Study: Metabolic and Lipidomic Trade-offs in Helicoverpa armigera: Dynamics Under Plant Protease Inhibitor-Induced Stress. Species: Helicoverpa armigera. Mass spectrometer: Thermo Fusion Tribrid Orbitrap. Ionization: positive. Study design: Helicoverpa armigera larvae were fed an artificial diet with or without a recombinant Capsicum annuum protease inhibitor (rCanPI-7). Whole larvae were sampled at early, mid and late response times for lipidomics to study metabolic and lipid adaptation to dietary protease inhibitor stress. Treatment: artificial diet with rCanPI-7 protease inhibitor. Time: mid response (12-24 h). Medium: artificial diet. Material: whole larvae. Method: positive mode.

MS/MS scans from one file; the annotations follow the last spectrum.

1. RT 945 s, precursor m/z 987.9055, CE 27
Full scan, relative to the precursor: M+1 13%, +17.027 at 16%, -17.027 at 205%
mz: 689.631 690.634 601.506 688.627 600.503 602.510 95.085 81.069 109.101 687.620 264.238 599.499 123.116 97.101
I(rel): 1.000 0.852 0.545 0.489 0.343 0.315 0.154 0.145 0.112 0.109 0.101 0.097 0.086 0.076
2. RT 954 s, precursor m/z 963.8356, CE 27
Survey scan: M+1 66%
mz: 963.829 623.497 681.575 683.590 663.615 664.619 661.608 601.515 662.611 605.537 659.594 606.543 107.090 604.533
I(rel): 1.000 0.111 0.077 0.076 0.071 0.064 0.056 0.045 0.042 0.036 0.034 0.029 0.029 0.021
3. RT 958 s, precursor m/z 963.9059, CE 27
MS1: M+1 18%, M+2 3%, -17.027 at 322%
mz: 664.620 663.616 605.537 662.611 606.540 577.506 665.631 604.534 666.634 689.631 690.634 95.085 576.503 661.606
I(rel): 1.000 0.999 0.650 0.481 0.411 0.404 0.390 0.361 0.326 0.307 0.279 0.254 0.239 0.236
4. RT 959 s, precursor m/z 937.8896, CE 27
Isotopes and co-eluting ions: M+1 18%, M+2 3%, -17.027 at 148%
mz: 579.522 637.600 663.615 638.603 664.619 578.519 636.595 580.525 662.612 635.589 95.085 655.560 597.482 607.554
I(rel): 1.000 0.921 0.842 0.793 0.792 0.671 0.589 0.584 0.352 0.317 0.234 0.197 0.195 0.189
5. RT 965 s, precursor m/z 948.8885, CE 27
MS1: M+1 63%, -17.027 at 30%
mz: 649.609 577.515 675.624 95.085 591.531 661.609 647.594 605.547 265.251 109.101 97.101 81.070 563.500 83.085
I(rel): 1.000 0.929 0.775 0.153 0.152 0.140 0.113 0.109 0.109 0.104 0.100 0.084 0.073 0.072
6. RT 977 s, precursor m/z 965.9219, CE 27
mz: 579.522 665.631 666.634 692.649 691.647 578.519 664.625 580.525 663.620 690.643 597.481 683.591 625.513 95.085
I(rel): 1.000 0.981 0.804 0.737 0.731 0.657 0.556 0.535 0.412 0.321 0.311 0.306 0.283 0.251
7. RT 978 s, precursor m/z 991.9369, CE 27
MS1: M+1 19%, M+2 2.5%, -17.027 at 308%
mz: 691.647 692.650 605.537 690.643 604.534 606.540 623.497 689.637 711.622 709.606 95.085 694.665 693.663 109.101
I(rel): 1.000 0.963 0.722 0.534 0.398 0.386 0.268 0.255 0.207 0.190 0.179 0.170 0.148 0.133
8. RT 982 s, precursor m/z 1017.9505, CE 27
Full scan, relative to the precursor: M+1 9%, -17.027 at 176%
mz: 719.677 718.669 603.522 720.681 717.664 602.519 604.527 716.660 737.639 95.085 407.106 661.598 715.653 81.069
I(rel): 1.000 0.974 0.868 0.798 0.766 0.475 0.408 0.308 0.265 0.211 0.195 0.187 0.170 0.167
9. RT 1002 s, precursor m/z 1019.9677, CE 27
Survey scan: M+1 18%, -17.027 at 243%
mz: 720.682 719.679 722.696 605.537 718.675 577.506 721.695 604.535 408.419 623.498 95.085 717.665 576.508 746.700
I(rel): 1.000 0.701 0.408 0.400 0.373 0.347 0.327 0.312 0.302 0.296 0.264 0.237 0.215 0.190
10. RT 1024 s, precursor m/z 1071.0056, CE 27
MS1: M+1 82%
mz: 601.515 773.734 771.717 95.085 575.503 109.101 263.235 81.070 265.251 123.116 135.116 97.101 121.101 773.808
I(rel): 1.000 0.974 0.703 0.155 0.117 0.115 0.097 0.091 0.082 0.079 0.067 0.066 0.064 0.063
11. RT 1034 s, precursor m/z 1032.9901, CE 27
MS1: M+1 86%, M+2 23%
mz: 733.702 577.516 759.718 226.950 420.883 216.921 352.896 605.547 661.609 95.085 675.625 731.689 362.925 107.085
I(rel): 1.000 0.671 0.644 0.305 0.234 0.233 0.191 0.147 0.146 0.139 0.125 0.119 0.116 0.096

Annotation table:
1 (987.9055): Ion formula C62H119N2O6+; adduct and structure open. This ion alone may not settle the call.
Fragment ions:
m/z 690.634 C44H84NO4+
m/z 689.631 C40H85N2O6+
m/z 602.510 C38H68NO4+
m/z 599.499 C34H67N2O6+
m/z 123.116 C9H15+
m/z 109.101 C8H13+
m/z 97.101 C7H13+
m/z 95.085 C7H11+
m/z 81.069 C6H9+
2 (963.8356): Best ion formula, uncertain: C61H112NaO6+.
Fragment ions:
m/z 963.829 precursor
m/z 623.497 C39H68NaO4+
3 (963.9059): Ion formula C60H119N2O6+; adduct and structure open. This ion alone may not settle the call.
Fragment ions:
m/z 690.634 C44H84NO4+
m/z 689.631 C40H85N2O6+
m/z 666.634 C42H84NO4+
m/z 664.620 C42H82NO4+
m/z 606.540 C38H72NO4+
m/z 95.085 C7H11+
4 (937.8896): Ion formula C58H117N2O6+; adduct and structure open. This ion alone may not settle the call.
Fragment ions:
m/z 664.619 C42H82NO4+
m/z 655.560 C38H75N2O6+
m/z 638.603 C40H80NO4+
m/z 635.589 C41H79O4+
m/z 580.525 C36H70NO4+
m/z 95.085 C7H11+
5 (948.8885): Best ion formula, uncertain: C60H118NO6+.
Fragment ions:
m/z 675.624 C44H83O4+
m/z 661.609 C43H81O4+
m/z 649.609 C42H81O4+
m/z 647.594 C42H79O4+
m/z 605.547 C39H73O4+
m/z 591.531 C38H71O4+
m/z 577.515 C37H69O4+
m/z 563.500 C36H67O4+
m/z 265.251 C18H33O+
m/z 109.101 C8H13+
m/z 97.101 C7H13+
m/z 95.085 C7H11+
m/z 83.085 C6H11+
m/z 81.070 C6H9+
6 (965.9219): Ion formula C60H121N2O6+; adduct and structure open. This ion alone may not settle the call.
Fragment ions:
m/z 692.649 C44H86NO4+
m/z 683.591 C40H79N2O6+
m/z 666.634 C42H84NO4+
m/z 664.625 C42H82NO4+
m/z 663.620 C43H83O4+
m/z 580.525 C36H70NO4+
m/z 95.085 C7H11+
7 (991.9369): Ion formula C62H123N2O6+; adduct and structure open. This ion alone may not settle the call.
Fragment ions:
m/z 711.622 C42H83N2O6+
m/z 709.606 C42H81N2O6+
m/z 694.665 C44H88NO4+
m/z 692.650 C44H86NO4+
m/z 606.540 C38H72NO4+
m/z 109.101 C8H13+
m/z 95.085 C7H11+
8 (1017.9505): Ion formula C64H125N2O6+; adduct and structure open. This ion alone may not settle the call.
Fragment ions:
m/z 737.639 C44H85N2O6+
m/z 720.681 C46H90NO4+
m/z 718.669 C46H88NO4+
m/z 717.664 C42H89N2O6+
m/z 603.522 C34H71N2O6+
m/z 95.085 C7H11+
m/z 81.069 C6H9+
9 (1019.9677): Ion formula C64H127N2O6+; adduct and structure open. This ion alone may not settle the call.
Fragment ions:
m/z 746.700 C48H92NO4+
m/z 722.696 C46H92NO4+
m/z 720.682 C46H90NO4+
m/z 408.419 C27H54NO+
m/z 95.085 C7H11+
10 (1071.0056): C69H132NO6+; most likely C69H128O6 as [M+NH4]+. No structure assigned.
Fragment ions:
m/z 773.808 C53H105O2+
m/z 773.734 C51H97O4+
m/z 771.717 C51H95O4+
m/z 601.515 C39H69O4+
m/z 265.251 C18H33O+
m/z 263.235 C18H31O+
m/z 135.116 C10H15+
m/z 123.116 C9H15+
m/z 121.101 C9H13+
m/z 109.101 C8H13+
m/z 97.101 C7H13+
m/z 95.085 C7H11+
m/z 81.070 C6H9+
11 (1032.9901): C66H130NO6+; most likely C66H126O6 as [M+NH4]+. No structure assigned. Likely class: Glycerolipids.
Fragment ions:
m/z 759.718 C50H95O4+
m/z 733.702 C48H93O4+
m/z 731.689 C48H91O4+
m/z 675.625 C44H83O4+
m/z 661.609 C43H81O4+
m/z 605.547 C39H73O4+
m/z 577.516 C37H69O4+
m/z 107.085 C8H11+
m/z 95.085 C7H11+
